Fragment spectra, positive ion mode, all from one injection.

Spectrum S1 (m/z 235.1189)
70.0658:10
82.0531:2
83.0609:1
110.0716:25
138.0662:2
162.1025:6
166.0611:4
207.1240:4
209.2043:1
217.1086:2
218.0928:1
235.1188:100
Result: C11H14N4O2, seen as [M+H]+. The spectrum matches Cyclo(his-pro), O=C1NC(Cc2cnc[nH]2)C(=O)N2CCCC12 (MSI level 2). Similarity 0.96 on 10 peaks. Energy setting: 30.
Peak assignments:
235.1188 = precursor
217.1086 = C11H13N4O+ (H2O lost)
207.1240 = C10H15N4O+ (CO lost)
166.0611 = C7H8N3O2+ (C4H7N lost)
162.1025 = C9H12N3+ (C2H3NO2 lost)
138.0662 = C6H8N3O+ (C5H7NO lost)
110.0716 = C5H8N3+ (C6H7NO2 lost)
70.0658 = C4H8N+ (C7H7N3O2 lost)

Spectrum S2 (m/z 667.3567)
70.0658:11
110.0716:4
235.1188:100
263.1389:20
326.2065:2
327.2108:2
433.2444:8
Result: No annotation. Energy setting: 30.

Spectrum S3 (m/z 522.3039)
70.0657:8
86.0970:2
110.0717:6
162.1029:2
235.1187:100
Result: Unassigned. Energy setting: 30.

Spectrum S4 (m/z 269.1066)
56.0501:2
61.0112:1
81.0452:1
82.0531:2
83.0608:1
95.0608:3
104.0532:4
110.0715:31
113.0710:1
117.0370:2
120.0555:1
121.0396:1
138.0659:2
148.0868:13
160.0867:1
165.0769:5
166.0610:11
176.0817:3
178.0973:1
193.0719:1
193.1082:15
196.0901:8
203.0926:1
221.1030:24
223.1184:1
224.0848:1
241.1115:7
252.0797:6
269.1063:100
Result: Likely formula C11H16N4O2S ([M+H]+, ion C11H17N4O2S+). Energy setting: 30.
Peak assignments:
269.1063 = precursor
252.0797 = C11H14N3O2S+ (NH3 lost)
241.1115 = C10H17N4OS+ (CO lost)
221.1030 = C10H13N4O2+ (CH4S lost)
196.0901 = C9H14N3S+ (C2H3NO2 lost)
193.1082 = C9H13N4O+ (C2H4OS lost)
193.0719 = C8H9N4O2+ (C3H8S lost)
178.0973 = C9H12N3O+ (C2H5NOS lost)
176.0817 = C9H10N3O+ (C2H7NOS lost)
166.0610 = C7H8N3O2+ (C4H9NS lost)
165.0769 = C7H9N4O+ (C4H8OS lost)
148.0868 = C8H10N3+ (C3H7NO2S lost)
138.0659 = C6H8N3O+ (C5H9NOS lost)
117.0370 = C5H9OS+ (C6H8N4O lost)
110.0715 = C5H8N3+ (C6H9NO2S lost)
104.0532 = C4H10NS+ (C7H7N3O2 lost)
95.0608 = C5H7N2+ (C6H10N2O2S lost)
56.0501 = C3H6N+
Candidates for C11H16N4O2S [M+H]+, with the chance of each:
CSCCC1NC(=O)C(Cc2cnc[nH]2)NC1=O (in silico), p=0.17
other, p=0.83

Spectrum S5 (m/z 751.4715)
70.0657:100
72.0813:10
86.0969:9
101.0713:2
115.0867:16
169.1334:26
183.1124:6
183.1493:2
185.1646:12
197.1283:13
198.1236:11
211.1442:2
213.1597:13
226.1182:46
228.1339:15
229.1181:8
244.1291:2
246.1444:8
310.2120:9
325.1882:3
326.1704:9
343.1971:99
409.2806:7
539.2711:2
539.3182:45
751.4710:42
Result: Likely formula C36H62N8O9 ([M+H]+, ion C36H63N8O9+). Energy setting: 30.
Peak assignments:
751.4710 = precursor
539.3182 = C25H43N6O7+
310.2120 = C16H28N3O3+
246.1444 = C10H20N3O4+
229.1181 = C10H17N2O4+
228.1339 = C10H18N3O3+
226.1182 = C10H16N3O3+
213.1597 = C11H21N2O2+
198.1236 = C9H16N3O2+
197.1283 = C10H17N2O2+
185.1646 = C10H21N2O+
183.1124 = C9H15N2O2+
169.1334 = C9H17N2O+
115.0867 = C5H11N2O+
86.0969 = C5H12N+
72.0813 = C4H10N+
70.0657 = C4H8N+

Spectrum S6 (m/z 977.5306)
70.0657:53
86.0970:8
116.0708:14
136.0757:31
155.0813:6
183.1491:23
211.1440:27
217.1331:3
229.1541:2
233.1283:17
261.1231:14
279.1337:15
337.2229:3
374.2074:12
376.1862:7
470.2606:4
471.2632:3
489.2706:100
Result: Ion formula C50H73N8O12+; adduct and structure open. Likely class: Polypeptides. Energy setting: 30.
Peak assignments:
376.1862 = C19H26N3O5+
374.2074 = C20H28N3O4+
279.1337 = C14H19N2O4+
261.1231 = C14H17N2O3+
233.1283 = C13H17N2O2+
211.1440 = C11H19N2O2+
183.1491 = C10H19N2O+
155.0813 = C7H11N2O2+
136.0757 = C8H10NO+
116.0708 = C5H10NO2+
86.0970 = C5H12N+
70.0657 = C4H8N+

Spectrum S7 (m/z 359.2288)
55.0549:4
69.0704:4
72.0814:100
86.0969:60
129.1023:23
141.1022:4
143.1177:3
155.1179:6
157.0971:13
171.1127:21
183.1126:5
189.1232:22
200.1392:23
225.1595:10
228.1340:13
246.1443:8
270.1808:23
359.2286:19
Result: Likely formula C16H30N4O5 ([M+H]+, ion C16H31N4O5+). Likely class: Polypeptides. Energy setting: 30.
Peak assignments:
359.2286 = precursor
270.1808 = C13H24N3O3+ (C3H7NO2 lost)
246.1443 = C10H20N3O4+ (C6H11NO lost)
228.1340 = C10H18N3O3+ (C6H13NO2 lost)
225.1595 = C12H21N2O2+ (C4H10N2O3 lost)
200.1392 = C9H18N3O2+ (C7H13NO3 lost)
189.1232 = C8H17N2O3+ (C8H14N2O2 lost)
183.1126 = C9H15N2O2+ (C7H16N2O3 lost)
171.1127 = C8H15N2O2+ (C8H16N2O3 lost)
157.0971 = C7H13N2O2+
155.1179 = C8H15N2O+
129.1023 = C6H13N2O+
86.0969 = C5H12N+
72.0814 = C4H10N+
69.0704 = C5H9+
55.0549 = C4H7+
Candidates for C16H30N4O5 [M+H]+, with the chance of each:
CCC(C)C(N)C(=O)NCC(=O)NC(C(=O)NC(C)C(=O)O)C(C)C (in silico), p=0.15
CC(C)CC(N)C(=O)NCC(=O)NC(C(=O)NC(C)C(=O)O)C(C)C (in silico), p=0.03
other, p=0.82

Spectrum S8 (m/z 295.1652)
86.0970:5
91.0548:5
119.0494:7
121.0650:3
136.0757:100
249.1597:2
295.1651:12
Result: H-Tyr-Leu-OH, CC(C)CC(NC(=O)C(N)Cc1ccc(O)cc1)C(=O)O or a close isomer (C15H22N2O4, [M+H]+). Energy setting: 30.
Peak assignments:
295.1651 = precursor
136.0757 = C8H10NO+ (C7H13NO3 lost)
119.0494 = C8H7O+ (C7H16N2O3 lost)
91.0548 = C7H7+
86.0970 = C5H12N+
Candidates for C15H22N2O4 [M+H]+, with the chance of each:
H-Tyr-Leu-OH, CC(C)CC(NC(=O)C(N)Cc1ccc(O)cc1)C(=O)O, p=0.40
H-Tyr-Ile-OH, CCC(C)C(NC(=O)C(N)Cc1ccc(O)cc1)C(=O)O, p=0.09
other, p=0.51

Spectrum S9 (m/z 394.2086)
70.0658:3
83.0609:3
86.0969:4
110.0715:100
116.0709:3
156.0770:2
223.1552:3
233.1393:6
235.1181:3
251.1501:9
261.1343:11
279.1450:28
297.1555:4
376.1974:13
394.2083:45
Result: Likely formula C18H27N5O5 ([M+H]+, ion C18H28N5O5+). Energy setting: 30.
Peak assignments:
394.2083 = precursor
376.1974 = C18H26N5O4+ (H2O lost)
279.1450 = C13H19N4O3+ (C5H9NO2 lost)
261.1343 = C13H17N4O2+ (C5H11NO3 lost)
251.1501 = C12H19N4O2+ (C6H9NO3 lost)
110.0715 = C5H8N3+
Candidates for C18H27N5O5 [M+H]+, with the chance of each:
CC(C)CC(NC=O)C(=O)NC(Cc1cnc[nH]1)C(=O)N1CCCC1C(=O)O (in silico), p=0.09
CCC(C)C(NC=O)C(=O)NC(Cc1cnc[nH]1)C(=O)N1CCCC1C(=O)O (in silico), p=0.07
other, p=0.84

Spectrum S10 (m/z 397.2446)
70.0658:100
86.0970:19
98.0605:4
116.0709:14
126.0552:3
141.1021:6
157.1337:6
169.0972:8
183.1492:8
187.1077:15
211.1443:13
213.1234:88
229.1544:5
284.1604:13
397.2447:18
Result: Likely formula C19H32N4O5 ([M+H]+, ion C19H33N4O5+). Energy setting: 30.
Peak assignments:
397.2447 = precursor
284.1604 = C13H22N3O4+ (C6H11NO lost)
229.1544 = C11H21N2O3+ (C8H12N2O2 lost)
213.1234 = C10H17N2O3+ (C9H16N2O2 lost)
211.1443 = C11H19N2O2+ (C8H14N2O3 lost)
187.1077 = C8H15N2O3+
183.1492 = C10H19N2O+
169.0972 = C8H13N2O2+
157.1337 = C8H17N2O+
141.1021 = C7H13N2O+
116.0709 = C5H10NO2+
86.0970 = C5H12N+
70.0658 = C4H8N+
Candidates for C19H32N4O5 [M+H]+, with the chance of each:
CC(C)CC(N)C(=O)NC(C)C(=O)N1CCCC1C(=O)N1CCCC1C(=O)O (in silico), p=0.05
CC(C)CC(NC(=O)C(C)N)C(=O)N1CCCC1C(=O)N1CCCC1C(=O)O (in silico), p=0.04
CCC(C)C(NC(=O)C(C)N)C(=O)N1CCCC1C(=O)N1CCCC1C(=O)O (in silico), p=0.04
CCC(C)C(N)C(=O)NC(C)C(=O)N1CCCC1C(=O)N1CCCC1C(=O)O (in silico), p=0.03
other, p=0.84

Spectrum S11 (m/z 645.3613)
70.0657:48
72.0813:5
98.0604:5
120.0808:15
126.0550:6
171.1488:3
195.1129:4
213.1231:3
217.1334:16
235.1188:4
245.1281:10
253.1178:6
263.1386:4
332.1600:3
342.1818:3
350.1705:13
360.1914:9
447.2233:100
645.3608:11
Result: Likely formula C32H48N6O8 ([M+H]+, ion C32H49N6O8+). Energy setting: 30.
Peak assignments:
645.3608 = precursor
447.2233 = C22H31N4O6+ (C10H18N2O2 lost)
360.1914 = C19H26N3O4+
350.1705 = C17H24N3O5+
253.1178 = C12H17N2O4+
245.1281 = C14H17N2O2+
217.1334 = C13H17N2O+
126.0550 = C6H8NO2+
120.0808 = C8H10N+
98.0604 = C5H8NO+
72.0813 = C4H10N+
70.0657 = C4H8N+
Candidates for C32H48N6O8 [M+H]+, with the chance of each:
CC(C)C(N)C(=O)NC(C(=O)N1CCCC1C(=O)N1CCCC1C(=O)NC(Cc1ccccc1)C(=O)NC(CO)C(=O)O)C(C)C (in silico), p=0.09
CCC(N)C(=O)NC(C(=O)N1CCCC1C(=O)N1CCCC1C(=O)NC(Cc1ccccc1)C(=O)NC(CO)C(=O)O)C(C)CC (in silico), p=0.05
other, p=0.86

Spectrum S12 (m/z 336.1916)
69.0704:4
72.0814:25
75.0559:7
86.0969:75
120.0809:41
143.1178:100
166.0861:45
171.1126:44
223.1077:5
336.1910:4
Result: Likely formula C17H25N3O4 ([M+H]+, ion C17H26N3O4+). Energy setting: 30.
Peak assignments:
336.1910 = precursor
223.1077 = C11H15N2O3+ (C6H11NO lost)
171.1126 = C8H15N2O2+ (C9H11NO2 lost)
166.0861 = C9H12NO2+ (C8H14N2O2 lost)
143.1178 = C7H15N2O+ (C10H11NO3 lost)
120.0809 = C8H10N+
86.0969 = C5H12N+
75.0559 = C2H7N2O+
72.0814 = C4H10N+
Candidates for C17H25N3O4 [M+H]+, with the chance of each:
Gly-Leu-Phe, CC(C)CC(NC(=O)CN)C(=O)NC(Cc1ccccc1)C(=O)O, p=0.20
Leu-Gly-Phe, CC(C)CC(N)C(=O)NCC(=O)NC(Cc1ccccc1)C(=O)O, p=0.05
Val-Ala-Phe, CC(NC(=O)C(N)C(C)C)C(=O)NC(Cc1ccccc1)C(=O)O, p=0.04
other, p=0.71

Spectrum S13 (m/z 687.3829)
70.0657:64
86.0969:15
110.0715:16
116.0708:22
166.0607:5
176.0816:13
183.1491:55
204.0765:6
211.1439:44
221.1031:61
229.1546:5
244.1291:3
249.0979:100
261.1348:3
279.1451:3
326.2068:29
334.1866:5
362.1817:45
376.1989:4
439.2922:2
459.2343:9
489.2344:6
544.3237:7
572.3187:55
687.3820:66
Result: Likely formula C33H50N8O8 ([M+H]+, ion C33H51N8O8+). Energy setting: 30.
Peak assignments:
687.3820 = precursor
572.3187 = C28H42N7O6+ (C5H9NO2 lost)
544.3237 = C27H42N7O5+ (C6H9NO3 lost)
489.2344 = C24H33N4O7+ (C9H18N4O lost)
459.2343 = C22H31N6O5+
334.1866 = C15H28NO7+
326.2068 = C16H28N3O4+
229.1546 = C11H21N2O3+
211.1439 = C11H19N2O2+
204.0765 = C10H10N3O2+
183.1491 = C10H19N2O+
176.0816 = C9H10N3O+
166.0607 = C7H8N3O2+
116.0708 = C5H10NO2+
110.0715 = C5H8N3+
86.0969 = C5H12N+
70.0657 = C4H8N+

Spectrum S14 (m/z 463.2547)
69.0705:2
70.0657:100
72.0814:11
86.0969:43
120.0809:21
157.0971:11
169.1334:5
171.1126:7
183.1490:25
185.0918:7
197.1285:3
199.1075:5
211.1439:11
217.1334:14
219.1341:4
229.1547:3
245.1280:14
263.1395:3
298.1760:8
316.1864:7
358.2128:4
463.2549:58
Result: Likely formula C23H34N4O6 ([M+H]+, ion C23H35N4O6+). Energy setting: 30.
Peak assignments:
463.2549 = precursor
358.2128 = C20H28N3O3+ (C3H7NO3 lost)
316.1864 = C14H26N3O5+ (C9H9NO lost)
298.1760 = C14H24N3O4+ (C9H11NO2 lost)
245.1280 = C14H17N2O2+
217.1334 = C13H17N2O+
211.1439 = C11H19N2O2+
199.1075 = C9H15N2O3+
185.0918 = C8H13N2O3+
183.1490 = C10H19N2O+
171.1126 = C8H15N2O2+
169.1334 = C9H17N2O+
157.0971 = C7H13N2O2+
120.0809 = C8H10N+
86.0969 = C5H12N+
72.0814 = C4H10N+
70.0657 = C4H8N+

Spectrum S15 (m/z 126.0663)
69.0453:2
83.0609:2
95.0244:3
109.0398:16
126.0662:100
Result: Likely formula C5H7N3O ([M+H]+, ion C5H8N3O+). Likely class: Diazines. Energy setting: 30.
Peak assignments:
126.0662 = precursor
109.0398 = C5H5N2O+ (NH3 lost)
95.0244 = C4H3N2O+ (CH5N lost)
83.0609 = C4H7N2+ (HNCO lost)
69.0453 = C3H5N2+ (C2H3NO lost)
Candidates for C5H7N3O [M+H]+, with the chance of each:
3-Methylcytosine, Cn1c(N)ccnc1=O, p=0.30
2-methoxypyrimidin-4-amine, COc1nccc(N)n1, p=0.04
other, p=0.66

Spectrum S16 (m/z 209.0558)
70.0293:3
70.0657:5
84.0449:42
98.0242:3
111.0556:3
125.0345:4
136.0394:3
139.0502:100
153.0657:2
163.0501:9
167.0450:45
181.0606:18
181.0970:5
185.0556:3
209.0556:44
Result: Ion formula C9H9N2O4+; adduct and structure open. Energy setting: 30.
Peak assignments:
209.0556 = precursor
181.0606 = C8H9N2O3+ (CO lost)
167.0450 = C7H7N2O3+ (C2H2O lost)
163.0501 = C8H7N2O2+ (CH2O2 lost)
139.0502 = C6H7N2O2+ (C3H2O2 lost)
84.0449 = C4H6NO+ (C5H3NO3 lost)

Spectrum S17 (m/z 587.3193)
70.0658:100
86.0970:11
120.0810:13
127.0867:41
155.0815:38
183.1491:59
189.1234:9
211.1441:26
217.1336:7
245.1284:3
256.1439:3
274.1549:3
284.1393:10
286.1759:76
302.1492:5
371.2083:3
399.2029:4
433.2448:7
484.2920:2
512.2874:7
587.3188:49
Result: Likely formula C29H42N6O7 ([M+H]+, ion C29H43N6O7+). Energy setting: 30.
Peak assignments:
587.3188 = precursor
512.2874 = C27H38N5O5+ (C2H5NO2 lost)
433.2448 = C22H33N4O5+ (C7H10N2O2 lost)
399.2029 = C21H27N4O4+ (C8H16N2O3 lost)
286.1759 = C13H24N3O4+
284.1393 = C16H18N3O2+
217.1336 = C13H17N2O+
211.1441 = C11H19N2O2+
189.1234 = C8H17N2O3+
183.1491 = C10H19N2O+
155.0815 = C7H11N2O2+
127.0867 = C6H11N2O+
120.0810 = C8H10N+
86.0970 = C5H12N+
70.0658 = C4H8N+
Candidates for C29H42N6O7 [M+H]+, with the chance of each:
CC(C)CC(NC(=O)C1CCCN1C(=O)C(Cc1ccccc1)NC(=O)C1CCCN1C(=O)CN)C(=O)NCC(=O)O (in silico), p=0.18
other, p=0.82

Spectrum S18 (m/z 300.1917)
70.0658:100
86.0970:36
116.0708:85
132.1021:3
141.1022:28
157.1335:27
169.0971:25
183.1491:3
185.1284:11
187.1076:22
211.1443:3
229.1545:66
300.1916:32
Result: Likely formula C14H25N3O4 ([M+H]+, ion C14H26N3O4+). Energy setting: 30.
Peak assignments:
300.1916 = precursor
229.1545 = C11H21N2O3+ (C3H5NO lost)
187.1076 = C8H15N2O3+ (C6H11NO lost)
185.1284 = C9H17N2O2+ (C5H9NO2 lost)
169.0971 = C8H13N2O2+ (C6H13NO2 lost)
157.1335 = C8H17N2O+ (C6H9NO3 lost)
141.1022 = C7H13N2O+ (C7H13NO3 lost)
116.0708 = C5H10NO2+ (C9H16N2O2 lost)
86.0970 = C5H12N+
70.0658 = C4H8N+
Candidates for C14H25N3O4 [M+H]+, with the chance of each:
Ala-Ile-Pro, CCC(C)C(NC(=O)C(C)N)C(=O)N1CCCC1C(=O)O, p=0.21
Ala-Leu-Pro, CC(C)CC(NC(=O)C(C)N)C(=O)N1CCCC1C(=O)O, p=0.07
other, p=0.72
